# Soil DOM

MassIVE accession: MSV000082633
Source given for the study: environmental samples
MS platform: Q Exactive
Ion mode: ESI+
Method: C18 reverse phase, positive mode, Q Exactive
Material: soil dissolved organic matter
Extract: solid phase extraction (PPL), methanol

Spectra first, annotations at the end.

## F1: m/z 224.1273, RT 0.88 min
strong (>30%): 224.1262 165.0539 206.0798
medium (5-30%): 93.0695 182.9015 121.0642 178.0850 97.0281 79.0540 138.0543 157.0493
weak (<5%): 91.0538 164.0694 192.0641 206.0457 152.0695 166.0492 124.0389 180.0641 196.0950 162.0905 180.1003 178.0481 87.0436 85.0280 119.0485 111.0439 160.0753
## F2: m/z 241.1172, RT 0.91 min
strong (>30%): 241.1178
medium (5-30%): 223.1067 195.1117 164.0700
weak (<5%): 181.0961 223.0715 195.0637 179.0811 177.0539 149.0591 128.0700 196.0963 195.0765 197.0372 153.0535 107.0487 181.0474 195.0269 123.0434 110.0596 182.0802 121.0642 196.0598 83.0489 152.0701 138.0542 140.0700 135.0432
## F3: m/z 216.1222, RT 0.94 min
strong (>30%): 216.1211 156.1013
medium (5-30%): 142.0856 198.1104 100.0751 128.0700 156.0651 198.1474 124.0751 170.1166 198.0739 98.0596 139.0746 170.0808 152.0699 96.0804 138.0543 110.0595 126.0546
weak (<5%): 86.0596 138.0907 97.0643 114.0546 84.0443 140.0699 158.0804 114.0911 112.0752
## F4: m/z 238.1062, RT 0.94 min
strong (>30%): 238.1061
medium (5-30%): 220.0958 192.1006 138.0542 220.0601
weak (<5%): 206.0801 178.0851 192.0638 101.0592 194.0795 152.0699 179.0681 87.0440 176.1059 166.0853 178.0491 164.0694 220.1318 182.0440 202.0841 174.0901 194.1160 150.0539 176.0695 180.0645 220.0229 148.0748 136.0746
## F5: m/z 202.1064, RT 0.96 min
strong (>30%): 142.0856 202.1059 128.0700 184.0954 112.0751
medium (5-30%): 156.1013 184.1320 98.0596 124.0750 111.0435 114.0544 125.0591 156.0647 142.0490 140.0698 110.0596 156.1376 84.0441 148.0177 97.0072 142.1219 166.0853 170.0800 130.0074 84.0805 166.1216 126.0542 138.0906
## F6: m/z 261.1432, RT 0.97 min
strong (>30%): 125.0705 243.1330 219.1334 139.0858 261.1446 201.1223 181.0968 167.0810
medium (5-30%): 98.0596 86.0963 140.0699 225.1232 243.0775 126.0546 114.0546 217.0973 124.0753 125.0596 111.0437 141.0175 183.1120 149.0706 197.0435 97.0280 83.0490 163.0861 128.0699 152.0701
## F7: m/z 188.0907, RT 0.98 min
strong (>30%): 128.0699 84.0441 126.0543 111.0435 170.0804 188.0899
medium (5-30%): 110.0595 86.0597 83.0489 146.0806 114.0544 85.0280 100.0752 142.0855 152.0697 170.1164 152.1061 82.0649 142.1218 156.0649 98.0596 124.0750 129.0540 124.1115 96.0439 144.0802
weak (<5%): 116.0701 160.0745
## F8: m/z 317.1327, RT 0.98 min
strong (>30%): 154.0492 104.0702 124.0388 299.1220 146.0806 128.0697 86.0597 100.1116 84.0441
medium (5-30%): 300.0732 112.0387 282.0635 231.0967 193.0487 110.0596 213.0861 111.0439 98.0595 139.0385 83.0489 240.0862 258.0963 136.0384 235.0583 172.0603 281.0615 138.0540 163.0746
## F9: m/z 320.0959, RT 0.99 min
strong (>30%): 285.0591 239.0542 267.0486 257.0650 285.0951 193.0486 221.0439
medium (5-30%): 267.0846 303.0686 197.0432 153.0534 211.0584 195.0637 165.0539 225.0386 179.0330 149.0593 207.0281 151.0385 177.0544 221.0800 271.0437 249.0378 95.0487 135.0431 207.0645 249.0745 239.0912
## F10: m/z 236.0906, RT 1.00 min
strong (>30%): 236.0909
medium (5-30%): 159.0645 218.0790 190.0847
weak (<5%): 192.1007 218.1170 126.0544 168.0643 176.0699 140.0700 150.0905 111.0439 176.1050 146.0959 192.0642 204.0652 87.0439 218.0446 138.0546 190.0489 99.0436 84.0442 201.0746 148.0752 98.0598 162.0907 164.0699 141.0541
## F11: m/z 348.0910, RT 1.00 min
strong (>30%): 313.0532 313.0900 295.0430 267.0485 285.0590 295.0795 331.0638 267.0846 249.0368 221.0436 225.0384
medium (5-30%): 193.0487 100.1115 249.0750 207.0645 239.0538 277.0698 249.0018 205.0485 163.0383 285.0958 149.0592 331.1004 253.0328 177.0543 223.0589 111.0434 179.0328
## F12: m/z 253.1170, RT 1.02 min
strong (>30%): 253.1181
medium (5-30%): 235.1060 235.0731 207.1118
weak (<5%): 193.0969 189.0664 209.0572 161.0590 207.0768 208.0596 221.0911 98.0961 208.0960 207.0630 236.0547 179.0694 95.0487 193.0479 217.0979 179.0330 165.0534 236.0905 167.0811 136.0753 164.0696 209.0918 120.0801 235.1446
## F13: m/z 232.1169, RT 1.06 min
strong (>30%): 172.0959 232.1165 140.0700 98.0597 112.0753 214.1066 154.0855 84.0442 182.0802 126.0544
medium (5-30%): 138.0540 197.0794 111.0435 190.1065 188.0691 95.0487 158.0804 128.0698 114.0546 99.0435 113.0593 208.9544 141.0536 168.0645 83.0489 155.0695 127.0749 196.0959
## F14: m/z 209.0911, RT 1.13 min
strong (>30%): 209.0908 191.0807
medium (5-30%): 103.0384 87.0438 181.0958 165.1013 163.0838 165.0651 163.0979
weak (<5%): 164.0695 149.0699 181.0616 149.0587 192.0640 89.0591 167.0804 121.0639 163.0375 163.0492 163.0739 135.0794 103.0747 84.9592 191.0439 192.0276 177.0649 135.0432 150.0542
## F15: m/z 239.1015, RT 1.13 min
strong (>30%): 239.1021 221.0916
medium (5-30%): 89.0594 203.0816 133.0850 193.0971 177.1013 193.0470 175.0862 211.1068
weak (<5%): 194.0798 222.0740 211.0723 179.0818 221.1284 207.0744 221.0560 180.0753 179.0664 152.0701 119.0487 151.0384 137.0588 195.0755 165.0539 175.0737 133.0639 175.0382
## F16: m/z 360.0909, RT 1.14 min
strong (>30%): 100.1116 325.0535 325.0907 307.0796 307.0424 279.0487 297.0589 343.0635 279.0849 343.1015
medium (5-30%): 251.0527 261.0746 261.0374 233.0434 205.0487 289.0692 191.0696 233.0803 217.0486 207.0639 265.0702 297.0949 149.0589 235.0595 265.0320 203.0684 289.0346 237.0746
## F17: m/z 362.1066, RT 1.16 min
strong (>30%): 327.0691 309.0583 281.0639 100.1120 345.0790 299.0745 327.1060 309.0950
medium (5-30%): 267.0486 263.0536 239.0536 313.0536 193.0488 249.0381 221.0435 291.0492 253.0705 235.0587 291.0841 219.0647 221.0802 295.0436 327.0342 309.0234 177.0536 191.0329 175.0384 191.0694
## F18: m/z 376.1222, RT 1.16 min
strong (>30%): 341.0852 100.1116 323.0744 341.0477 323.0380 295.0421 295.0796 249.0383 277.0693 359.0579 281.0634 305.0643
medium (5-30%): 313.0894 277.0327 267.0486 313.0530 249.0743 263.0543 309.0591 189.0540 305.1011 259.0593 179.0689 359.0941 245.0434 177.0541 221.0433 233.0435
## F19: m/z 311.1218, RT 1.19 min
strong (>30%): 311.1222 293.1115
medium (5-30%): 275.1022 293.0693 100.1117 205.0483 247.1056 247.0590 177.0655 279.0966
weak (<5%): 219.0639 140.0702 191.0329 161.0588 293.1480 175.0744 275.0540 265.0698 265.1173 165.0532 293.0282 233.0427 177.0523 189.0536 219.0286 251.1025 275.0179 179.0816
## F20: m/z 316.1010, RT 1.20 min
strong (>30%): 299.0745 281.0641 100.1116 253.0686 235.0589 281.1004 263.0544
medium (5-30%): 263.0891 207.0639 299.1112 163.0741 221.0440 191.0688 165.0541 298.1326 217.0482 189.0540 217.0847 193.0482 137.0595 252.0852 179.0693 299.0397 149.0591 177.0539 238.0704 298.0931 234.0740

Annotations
F1 (224.1273): The ion is C12H18NO3+. (p = 0.99).
Assigned peaks: 224.1262: precursor | 180.1003: C10H14NO2+ (C2H4O lost) | 180.0641: C9H10NO3+ (C3H8 lost) | 178.0850: C10H12NO2+ (C2H6O lost) | 166.0492: C8H8NO3+ (C4H10 lost) | 165.0539: C9H9O3+ (C3H9N lost) | 164.0694: C9H10NO2+ (C3H8O lost) | 162.0905: C10H12NO+ (C2H6O2 lost) | 160.0753: C10H10NO+ (C2H8O2 lost) | 152.0695: C8H10NO2+ (C4H8O lost) | 138.0543: C7H8NO2+ (C5H10O lost) | 124.0389: C6H6NO2+ (C6H12O lost) | 121.0642: C8H9O+ (C4H9NO2 lost) | 119.0485: C8H7O+ (C4H11NO2 lost) | 111.0439: C6H7O2+ (C6H11NO lost) | 97.0281: C5H5O2+ (C7H13NO lost) | 93.0695: C7H9+ (C5H9NO3 lost) | 91.0538: C7H7+ (C5H11NO3 lost) | 87.0436: C4H7O2+ (C8H11NO lost) | 85.0280: C4H5O2+ (C8H13NO lost) | 79.0540: C6H7+ (C6H11NO3 lost)
F2 (241.1172): The ion is C11H17N2O4+. (p = 0.99).
Assigned peaks: 241.1178: precursor | 223.1067: C11H15N2O3+ (H2O lost) | 196.0963: C10H14NO3+ (CH3NO lost) | 196.0598: C9H10NO4+ (C2H7N lost) | 195.1117: C10H15N2O2+ (CH2O2 lost) | 195.0765: C9H11N2O3+ (C2H6O lost) | 195.0637: C10H11O4+ (CH6N2 lost) | 182.0802: C9H12NO3+ (C2H5NO lost) | 181.0961: C9H13N2O2+ (C2H4O2 lost) | 179.0811: C9H11N2O2+ (C2H6O2 lost) | 177.0539: C10H9O3+ (CH8N2O lost) | 164.0700: C9H10NO2+ (C2H7NO2 lost) | 153.0535: C8H9O3+ (C3H8N2O lost) | 152.0701: C8H10NO2+ (C3H7NO2 lost) | 149.0591: C9H9O2+ (C2H8N2O2 lost) | 140.0700: C7H10NO2+ (C4H7NO2 lost) | 138.0542: C7H8NO2+ (C4H9NO2 lost) | 135.0432: C8H7O2+ (C3H10N2O2 lost) | 128.0700: C6H10NO2+ (C5H7NO2 lost) | 123.0434: C7H7O2+ (C4H10N2O2 lost) | 121.0642: C8H9O+ (C3H8N2O3 lost) | 110.0596: C6H8NO+ (C5H9NO3 lost) | 107.0487: C7H7O+ (C4H10N2O3 lost) | 83.0489: C5H7O+ (C6H10N2O3 lost)
F3 (216.1222): C10H18NO4+; most likely C10H17NO4 as [M+H]+. No structure assigned.
Assigned peaks: 216.1211: precursor | 170.1166: C9H16NO2+ (CH2O2 lost) | 170.0808: C8H12NO3+ (C2H6O lost) | 158.0804: C7H12NO3+ (C3H6O lost) | 156.1013: C8H14NO2+ (C2H4O2 lost) | 156.0651: C7H10NO3+ (C3H8O lost) | 152.0699: C8H10NO2+ (C2H8O2 lost) | 142.0856: C7H12NO2+ (C3H6O2 lost) | 140.0699: C7H10NO2+ (C3H8O2 lost) | 139.0746: C8H11O2+ (C2H7NO2 lost) | 138.0907: C8H12NO+ (C2H6O3 lost) | 138.0543: C7H8NO2+ (C3H10O2 lost) | 128.0700: C6H10NO2+ (C4H8O2 lost) | 126.0546: C6H8NO2+ (C4H10O2 lost) | 124.0751: C7H10NO+ (C3H8O3 lost) | 114.0911: C6H12NO+ (C4H6O3 lost) | 114.0546: C5H8NO2+ (C5H10O2 lost) | 112.0752: C6H10NO+ (C4H8O3 lost) | 110.0595: C6H8NO+ (C4H10O3 lost) | 100.0751: C5H10NO+ (C5H8O3 lost) | 98.0596: C5H8NO+ (C5H10O3 lost) | 97.0643: C6H9O+ (C4H9NO3 lost) | 96.0804: C6H10N+ (C4H8O4 lost) | 86.0596: C4H8NO+ (C6H10O3 lost) | 84.0443: C4H6NO+ (C6H12O3 lost)
F4 (238.1062): C12H16NO4+; most likely C12H15NO4 as [M+H]+. No structure assigned. (p = 0.81).
Assigned peaks: 238.1061: precursor | 220.0958: C12H14NO3+ (H2O lost) | 206.0801: C11H12NO3+ (CH4O lost) | 194.1160: C11H16NO2+ (CO2 lost) | 194.0795: C10H12NO3+ (C2H4O lost) | 192.1006: C11H14NO2+ (CH2O2 lost) | 192.0638: C10H10NO3+ (C2H6O lost) | 182.0440: C8H8NO4+ (C4H8 lost) | 180.0645: C9H10NO3+ (C3H6O lost) | 178.0851: C10H12NO2+ (C2H4O2 lost) | 178.0491: C9H8NO3+ (C3H8O lost) | 176.1059: C11H14NO+ (CH2O3 lost) | 176.0695: C10H10NO2+ (C2H6O2 lost) | 174.0901: C11H12NO+ (CH2O2 + H2O lost) | 166.0853: C9H12NO2+ (C3H4O2 lost) | 164.0694: C9H10NO2+ (C3H6O2 lost) | 152.0699: C8H10NO2+ (C4H6O2 lost) | 150.0539: C8H8NO2+ (C4H8O2 lost) | 148.0748: C9H10NO+ (C3H6O3 lost) | 138.0542: C7H8NO2+ (C5H8O2 lost) | 136.0746: C8H10NO+ (C4H6O3 lost) | 101.0592: C5H9O2+ (C7H7NO2 lost) | 87.0440: C4H7O2+ (C8H9NO2 lost)
F5 (202.1064): The ion is C9H16NO4+.
Assigned peaks: 202.1059: precursor | 184.0954: C9H14NO3+ (H2O lost) | 170.0800: C8H12NO3+ (CH4O lost) | 166.0853: C9H12NO2+ (2 H2O lost) | 156.1013: C8H14NO2+ (CH2O2 lost) | 156.0647: C7H10NO3+ (C2H6O lost) | 142.0856: C7H12NO2+ (C2H4O2 lost) | 142.0490: C6H8NO3+ (C3H8O lost) | 140.0698: C7H10NO2+ (C2H6O2 lost) | 138.0906: C8H12NO+ (CH2O2 + H2O lost) | 128.0700: C6H10NO2+ (C3H6O2 lost) | 126.0542: C6H8NO2+ (C3H8O2 lost) | 125.0591: C7H9O2+ (C2H7NO2 lost) | 124.0750: C7H10NO+ (C2H6O3 lost) | 114.0544: C5H8NO2+ (C4H8O2 lost) | 112.0751: C6H10NO+ (C3H6O3 lost) | 111.0435: C6H7O2+ (C3H9NO2 lost) | 110.0596: C6H8NO+ (C3H8O3 lost) | 98.0596: C5H8NO+ (C4H8O3 lost) | 84.0805: C5H10N+ (C4H6O4 lost) | 84.0441: C4H6NO+ (C5H10O3 lost)
F6 (261.1432): The ion is C11H21N2O5+.
Assigned peaks: 261.1446: precursor | 243.1330: C11H19N2O4+ (H2O lost) | 225.1232: C11H17N2O3+ (2 H2O lost) | 219.1334: C9H19N2O4+ (C2H2O lost) | 201.1223: C9H17N2O3+ (C2H4O2 lost) | 183.1120: C9H15N2O2+ (C2H6O3 lost) | 181.0968: C9H13N2O2+ (C2H8O3 lost) | 167.0810: C8H11N2O2+ (C3H10O3 lost) | 163.0861: C9H11N2O+ (C2H10O4 lost) | 152.0701: C8H10NO2+ (C3H11NO3 lost) | 149.0706: C8H9N2O+ (C3H12O4 lost) | 141.0175: C6H5O4+ (C5H16N2O lost) | 140.0699: C7H10NO2+ (C4H11NO3 lost) | 139.0858: C7H11N2O+ (C4H10O4 lost) | 128.0699: C6H10NO2+ (C5H11NO3 lost) | 126.0546: C6H8NO2+ (C5H13NO3 lost) | 125.0705: C6H9N2O+ (C5H12O4 lost) | 125.0596: C7H9O2+ (C4H12N2O3 lost) | 124.0753: C7H10NO+ (C4H11NO4 lost) | 114.0546: C5H8NO2+ (C6H13NO3 lost) | 111.0437: C6H7O2+ (C5H14N2O3 lost) | 98.0596: C5H8NO+ (C6H13NO4 lost) | 97.0280: C5H5O2+ (C6H16N2O3 lost) | 86.0963: C5H12N+ (C6H9NO5 lost) | 83.0490: C5H7O+ (C6H14N2O4 lost)
F7 (188.0907): The ion is C8H14NO4+. Likely class: Organooxygen compounds.
Assigned peaks: 188.0899: precursor | 170.0804: C8H12NO3+ (H2O lost) | 156.0649: C7H10NO3+ (CH4O lost) | 152.0697: C8H10NO2+ (2 H2O lost) | 146.0806: C6H12NO3+ (C2H2O lost) | 142.0855: C7H12NO2+ (CH2O2 lost) | 129.0540: C6H9O3+ (C2H5NO lost) | 128.0699: C6H10NO2+ (C2H4O2 lost) | 126.0543: C6H8NO2+ (C2H6O2 lost) | 124.0750: C7H10NO+ (CH2O2 + H2O lost) | 116.0701: C5H10NO2+ (C3H4O2 lost) | 114.0544: C5H8NO2+ (C3H6O2 lost) | 111.0435: C6H7O2+ (C2H7NO2 lost) | 110.0595: C6H8NO+ (C2H6O3 lost) | 100.0752: C5H10NO+ (C3H4O3 lost) | 98.0596: C5H8NO+ (C3H6O3 lost) | 96.0439: C5H6NO+ (C3H8O3 lost) | 86.0597: C4H8NO+ (C4H6O3 lost) | 85.0280: C4H5O2+ (C4H9NO2 lost) | 84.0441: C4H6NO+ (C4H8O3 lost) | 83.0489: C5H7O+ (C3H7NO3 lost) | 82.0649: C5H8N+ (C3H6O4 lost)
F8 (317.1327): Ion formula probably C13H21N2O7+.
Assigned peaks: 299.1220: C13H19N2O6+ (H2O lost) | 258.0963: C11H16NO6+ (C2H5NO lost) | 240.0862: C11H14NO5+ (C2H7NO2 lost) | 235.0583: C12H11O5+ (CH10N2O2 lost) | 231.0967: C9H15N2O5+ (C4H6O2 lost) | 213.0861: C9H13N2O4+ (C4H8O3 lost) | 193.0487: C10H9O4+ (C3H12N2O3 lost) | 172.0603: C7H10NO4+ (C6H11NO3 lost) | 163.0746: C10H11O2+ (C3H10N2O5 lost) | 154.0492: C7H8NO3+ (C6H13NO4 lost) | 146.0806: C6H12NO3+ (C7H9NO4 lost) | 139.0385: C7H7O3+ (C6H14N2O4 lost) | 138.0540: C7H8NO2+ (C6H13NO5 lost) | 136.0384: C7H6NO2+ (C6H15NO5 lost) | 128.0697: C6H10NO2+ (C7H11NO5 lost) | 124.0388: C6H6NO2+ (C7H15NO5 lost) | 112.0387: C5H6NO2+ | 111.0439: C6H7O2+ | 110.0596: C6H8NO+ | 104.0702: C4H10NO2+ | 100.1116: C6H14N+ | 98.0595: C5H8NO+ | 86.0597: C4H8NO+ | 84.0441: C4H6NO+ | 83.0489: C5H7O+
F9 (320.0959): C12H18NO9+; most likely C12H14O9 as [M+NH4]+. No structure assigned.
Assigned peaks: 285.0591: C12H13O8+ (H2O + NH3 lost) | 271.0437: C11H11O8+ (CH7NO lost) | 267.0486: C12H11O7+ (2 H2O + NH3 lost) | 257.0650: C11H13O7+ (CH5NO2 lost) | 249.0378: C12H9O6+ (H9NO3 lost) | 239.0542: C11H11O6+ (CH7NO3 lost) | 225.0386: C10H9O6+ (C2H9NO3 lost) | 221.0439: C11H9O5+ (CH9NO4 lost) | 211.0584: C10H11O5+ (C2H7NO4 lost) | 207.0645: C11H11O4+ (CH7NO5 lost) | 207.0281: C10H7O5+ (C2H11NO4 lost) | 197.0432: C9H9O5+ (C3H9NO4 lost) | 195.0637: C10H11O4+ (C2H7NO5 lost) | 193.0486: C10H9O4+ (C2H9NO5 lost) | 179.0330: C9H7O4+ (C3H11NO5 lost) | 177.0544: C10H9O3+ (C2H9NO6 lost) | 165.0539: C9H9O3+ (C3H9NO6 lost) | 153.0534: C8H9O3+ (C4H9NO6 lost) | 151.0385: C8H7O3+ (C4H11NO6 lost) | 149.0593: C9H9O2+ (C3H9NO7 lost) | 135.0431: C8H7O2+ (C4H11NO7 lost) | 95.0487: C6H7O+
F10 (236.0906): The ion is C12H14NO4+. (p = 0.99).
Assigned peaks: 236.0909: precursor | 204.0652: C11H10NO3+ (CH4O lost) | 192.1007: C11H14NO2+ (CO2 lost) | 192.0642: C10H10NO3+ (C2H4O lost) | 190.0847: C11H12NO2+ (CH2O2 lost) | 190.0489: C10H8NO3+ (C2H6O lost) | 176.0699: C10H10NO2+ (C2H4O2 lost) | 168.0643: C8H10NO3+ (C4H4O lost) | 164.0699: C9H10NO2+ (C3H4O2 lost) | 162.0907: C10H12NO+ (C2H2O3 lost) | 159.0645: C7H11O4+ (C5H3N lost) | 150.0905: C9H12NO+ (C3H2O3 lost) | 148.0752: C9H10NO+ (C3H4O3 lost) | 146.0959: C10H12N+ (C2H2O4 lost) | 141.0541: C7H9O3+ (C5H5NO lost) | 140.0700: C7H10NO2+ (C5H4O2 lost) | 138.0546: C7H8NO2+ (C5H6O2 lost) | 126.0544: C6H8NO2+ (C6H6O2 lost) | 111.0439: C6H7O2+ (C6H7NO2 lost) | 99.0436: C5H7O2+ (C7H7NO2 lost) | 98.0598: C5H8NO+ (C7H6O3 lost) | 87.0439: C4H7O2+ (C8H7NO2 lost) | 84.0442: C4H6NO+ (C8H8O3 lost)
F11 (348.0910): The ion is C13H18NO10+. Likely class: Carboxylic acids and derivatives.
Assigned peaks: 331.0638: C13H15O10+ (NH3 lost) | 313.0532: C13H13O9+ (H2O + NH3 lost) | 295.0430: C13H11O8+ (2 H2O + NH3 lost) | 285.0590: C12H13O8+ (CH5NO2 lost) | 267.0485: C12H11O7+ (CH7NO3 lost) | 253.0328: C11H9O7+ (C2H9NO3 lost) | 239.0538: C11H11O6+ (C2H7NO4 lost) | 225.0384: C10H9O6+ (C3H9NO4 lost) | 223.0589: C11H11O5+ (C2H7NO5 lost) | 221.0436: C11H9O5+ (C2H9NO5 lost) | 207.0645: C11H11O4+ (C2H7NO6 lost) | 205.0485: C11H9O4+ (C2H9NO6 lost) | 193.0487: C10H9O4+ (C3H9NO6 lost) | 179.0328: C9H7O4+ (C4H11NO6 lost) | 177.0543: C10H9O3+ (C3H9NO7 lost) | 163.0383: C9H7O3+ (C4H11NO7 lost) | 149.0592: C9H9O2+ (C4H9NO8 lost) | 111.0434: C6H7O2+
F12 (253.1170): The ion is C12H17N2O4+. (p = 0.99).
Assigned peaks: 253.1181: precursor | 236.0905: C12H14NO4+ (NH3 lost) | 235.1060: C12H15N2O3+ (H2O lost) | 221.0911: C11H13N2O3+ (CH4O lost) | 209.0918: C10H13N2O3+ (C2H4O lost) | 208.0960: C11H14NO3+ (CH3NO lost) | 208.0596: C10H10NO4+ (C2H7N lost) | 207.1118: C11H15N2O2+ (CH2O2 lost) | 193.0969: C10H13N2O2+ (C2H4O2 lost) | 193.0479: C10H9O4+ (C2H8N2 lost) | 179.0694: C10H11O3+ (C2H6N2O lost) | 179.0330: C9H7O4+ (C3H10N2 lost) | 167.0811: C8H11N2O2+ (C4H6O2 lost) | 165.0534: C9H9O3+ (C3H8N2O lost) | 164.0696: C9H10NO2+ (C3H7NO2 lost) | 161.0590: C10H9O2+ (C2H8N2O2 lost) | 136.0753: C8H10NO+ (C4H7NO3 lost) | 120.0801: C8H10N+ (C4H7NO4 lost) | 98.0961: C6H12N+ (C6H5NO4 lost) | 95.0487: C6H7O+ (C6H10N2O3 lost)
F13 (232.1169): The ion is C10H18NO5+.
Assigned peaks: 232.1165: precursor | 214.1066: C10H16NO4+ (H2O lost) | 197.0794: C10H13O4+ (H2O + NH3 lost) | 196.0959: C10H14NO3+ (2 H2O lost) | 190.1065: C8H16NO4+ (C2H2O lost) | 182.0802: C9H12NO3+ (CH6O2 lost) | 172.0959: C8H14NO3+ (C2H4O2 lost) | 168.0645: C8H10NO3+ (C2H8O2 lost) | 158.0804: C7H12NO3+ (C3H6O2 lost) | 155.0695: C8H11O3+ (C2H7NO2 lost) | 154.0855: C8H12NO2+ (C2H6O3 lost) | 141.0536: C7H9O3+ (C3H9NO2 lost) | 140.0700: C7H10NO2+ (C3H8O3 lost) | 138.0540: C7H8NO2+ (C3H10O3 lost) | 128.0698: C6H10NO2+ (C4H8O3 lost) | 127.0749: C7H11O2+ (C3H7NO3 lost) | 126.0544: C6H8NO2+ (C4H10O3 lost) | 114.0546: C5H8NO2+ (C5H10O3 lost) | 113.0593: C6H9O2+ (C4H9NO3 lost) | 112.0753: C6H10NO+ (C4H8O4 lost) | 111.0435: C6H7O2+ (C4H11NO3 lost) | 99.0435: C5H7O2+ (C5H11NO3 lost) | 98.0597: C5H8NO+ (C5H10O4 lost) | 95.0487: C6H7O+ (C4H11NO4 lost) | 84.0442: C4H6NO+ (C6H12O4 lost) | 83.0489: C5H7O+ (C5H11NO4 lost)
F14 (209.0911): The ion is C10H13N2O3+.
Assigned peaks: 209.0908: precursor | 192.0640: C10H10NO3+ (NH3 lost) | 191.0807: C10H11N2O2+ (H2O lost) | 181.0958: C9H13N2O2+ (CO lost) | 177.0649: C9H9N2O2+ (CH4O lost) | 167.0804: C8H11N2O2+ (C2H2O lost) | 165.1013: C9H13N2O+ (CO2 lost) | 165.0651: C8H9N2O2+ (C2H4O lost) | 164.0695: C9H10NO2+ (CH3NO lost) | 163.0492: C8H7N2O2+ (C2H6O lost) | 163.0375: C9H7O3+ (CH6N2 lost) | 150.0542: C8H8NO2+ (C2H5NO lost) | 149.0699: C8H9N2O+ (C2H4O2 lost) | 149.0587: C9H9O2+ (CH4N2O lost) | 135.0794: C9H11O+ (CH2N2O2 lost) | 135.0432: C8H7O2+ (C2H6N2O lost) | 121.0639: C8H9O+ (C2H4N2O2 lost) | 103.0384: C4H7O3+ (C6H6N2 lost) | 89.0591: C4H9O2+ (C6H4N2O lost) | 87.0438: C4H7O2+ (C6H6N2O lost)
F15 (239.1015): The ion is C11H15N2O4+. (p = 1.00).
Assigned peaks: 239.1021: precursor | 221.0916: C11H13N2O3+ (H2O lost) | 211.1068: C10H15N2O3+ (CO lost) | 203.0816: C11H11N2O2+ (2 H2O lost) | 195.0755: C9H11N2O3+ (C2H4O lost) | 194.0798: C10H12NO3+ (CH3NO lost) | 193.0971: C10H13N2O2+ (CH2O2 lost) | 177.1013: C10H13N2O+ (CH2O3 lost) | 175.0862: C10H11N2O+ (CH2O2 + H2O lost) | 175.0382: C10H7O3+ (CH8N2O lost) | 165.0539: C9H9O3+ (C2H6N2O lost) | 152.0701: C8H10NO2+ (C3H5NO2 lost) | 151.0384: C8H7O3+ (C3H8N2O lost) | 137.0588: C8H9O2+ (C3H6N2O2 lost) | 133.0639: C9H9O+ (C2H6N2O3 lost) | 119.0487: C8H7O+ (C3H8N2O3 lost) | 89.0594: C4H9O2+ (C7H6N2O2 lost)
F16 (360.0909): The ion is C14H18NO10+. (p = 1.00).
Assigned peaks: 343.0635: C14H15O10+ (NH3 lost) | 325.0535: C14H13O9+ (H2O + NH3 lost) | 297.0589: C13H13O8+ (CH5NO2 lost) | 279.0487: C13H11O7+ (CH7NO3 lost) | 265.0702: C13H13O6+ (CH5NO4 lost) | 261.0374: C13H9O6+ (CH9NO4 lost) | 237.0746: C12H13O5+ (C2H5NO5 lost) | 235.0595: C12H11O5+ (C2H7NO5 lost) | 233.0803: C13H13O4+ (CH5NO6 lost) | 233.0434: C12H9O5+ (C2H9NO5 lost) | 217.0486: C12H9O4+ (C2H9NO6 lost) | 207.0639: C11H11O4+ (C3H7NO6 lost) | 205.0487: C11H9O4+ (C3H9NO6 lost) | 191.0696: C11H11O3+ (C3H7NO7 lost) | 149.0589: C9H9O2+
F17 (362.1066): The ion is C14H20NO10+. (p = 1.00).
Assigned peaks: 345.0790: C14H17O10+ (NH3 lost) | 327.0691: C14H15O9+ (H2O + NH3 lost) | 313.0536: C13H13O9+ (CH7NO lost) | 309.0583: C14H13O8+ (2 H2O + NH3 lost) | 299.0745: C13H15O8+ (CH5NO2 lost) | 295.0436: C13H11O8+ (CH9NO2 lost) | 291.0492: C14H11O7+ (H9NO3 lost) | 281.0639: C13H13O7+ (CH7NO3 lost) | 267.0486: C12H11O7+ (C2H9NO3 lost) | 263.0536: C13H11O6+ (CH9NO4 lost) | 253.0705: C12H13O6+ (C2H7NO4 lost) | 249.0381: C12H9O6+ (C2H11NO4 lost) | 239.0536: C11H11O6+ (C3H9NO4 lost) | 235.0587: C12H11O5+ (C2H9NO5 lost) | 221.0802: C12H13O4+ (C2H7NO6 lost) | 221.0435: C11H9O5+ (C3H11NO5 lost) | 219.0647: C12H11O4+ (C2H9NO6 lost) | 193.0488: C10H9O4+ (C4H11NO6 lost) | 191.0694: C11H11O3+ (C3H9NO7 lost) | 191.0329: C10H7O4+ (C4H13NO6 lost) | 177.0536: C10H9O3+ (C4H11NO7 lost) | 175.0384: C10H7O3+ (C4H13NO7 lost)
F18 (376.1222): The ion is C15H22NO10+.
Assigned peaks: 341.0852: C15H17O9+ (H2O + NH3 lost) | 323.0744: C15H15O8+ (2 H2O + NH3 lost) | 309.0591: C14H13O8+ (CH9NO2 lost) | 305.0643: C15H13O7+ (H9NO3 lost) | 295.0796: C14H15O7+ (CH7NO3 lost) | 277.0693: C14H13O6+ (CH9NO4 lost) | 277.0327: C13H9O7+ (C2H13NO3 lost) | 267.0486: C12H11O7+ (C3H11NO3 lost) | 263.0543: C13H11O6+ (C2H11NO4 lost) | 259.0593: C14H11O5+ (CH11NO5 lost) | 249.0743: C13H13O5+ (C2H9NO5 lost) | 249.0383: C12H9O6+ (C3H13NO4 lost) | 245.0434: C13H9O5+ (C2H13NO5 lost) | 233.0435: C12H9O5+ (C3H13NO5 lost) | 189.0540: C11H9O3+ (C4H13NO7 lost) | 179.0689: C10H11O3+ (C5H11NO7 lost) | 177.0541: C10H9O3+ (C5H13NO7 lost)
F19 (311.1218): Ion formula probably C14H19N2O6+. (p = 0.57).
Assigned peaks: 311.1222: precursor | 293.1115: C14H17N2O5+ (H2O lost) | 279.0966: C13H15N2O5+ (CH4O lost) | 275.1022: C14H15N2O4+ (2 H2O lost) | 265.1173: C13H17N2O4+ (CH2O2 lost) | 265.0698: C13H13O6+ (CH6N2 lost) | 251.1025: C12H15N2O4+ (C2H4O2 lost) | 247.0590: C13H11O5+ (CH8N2O lost) | 233.0427: C12H9O5+ (C2H10N2O lost) | 219.0639: C12H11O4+ (C2H8N2O2 lost) | 219.0286: C11H7O5+ (C3H12N2O lost) | 205.0483: C11H9O4+ (C3H10N2O2 lost) | 191.0329: C10H7O4+ (C4H12N2O2 lost) | 189.0536: C11H9O3+ (C3H10N2O3 lost) | 179.0816: C9H11N2O2+ (C5H8O4 lost) | 177.0655: C9H9N2O2+ (C5H10O4 lost) | 175.0744: C11H11O2+ (C3H8N2O4 lost) | 165.0532: C9H9O3+ (C5H10N2O3 lost) | 161.0588: C10H9O2+ (C4H10N2O4 lost) | 140.0702: C7H10NO2+ (C7H9NO4 lost) | 100.1117: C6H14N+
F20 (316.1010): The ion is C13H18NO8+.
Assigned peaks: 299.0745: C13H15O8+ (NH3 lost) | 281.0641: C13H13O7+ (H2O + NH3 lost) | 263.0544: C13H11O6+ (2 H2O + NH3 lost) | 252.0852: C12H14NO5+ (CH2O2 + H2O lost) | 238.0704: C11H12NO5+ (C2H6O3 lost) | 235.0589: C12H11O5+ (CH7NO3 lost) | 221.0440: C11H9O5+ (C2H9NO3 lost) | 217.0482: C12H9O4+ (CH9NO4 lost) | 207.0639: C11H11O4+ (C2H7NO4 lost) | 193.0482: C10H9O4+ (C3H9NO4 lost) | 191.0688: C11H11O3+ (C2H7NO5 lost) | 189.0540: C11H9O3+ (C2H9NO5 lost) | 179.0693: C10H11O3+ (C3H7NO5 lost) | 177.0539: C10H9O3+ (C3H9NO5 lost) | 165.0541: C9H9O3+ (C4H9NO5 lost) | 163.0741: C10H11O2+ (C3H7NO6 lost) | 149.0591: C9H9O2+ (C4H9NO6 lost) | 137.0595: C8H9O2+ (C5H9NO6 lost)
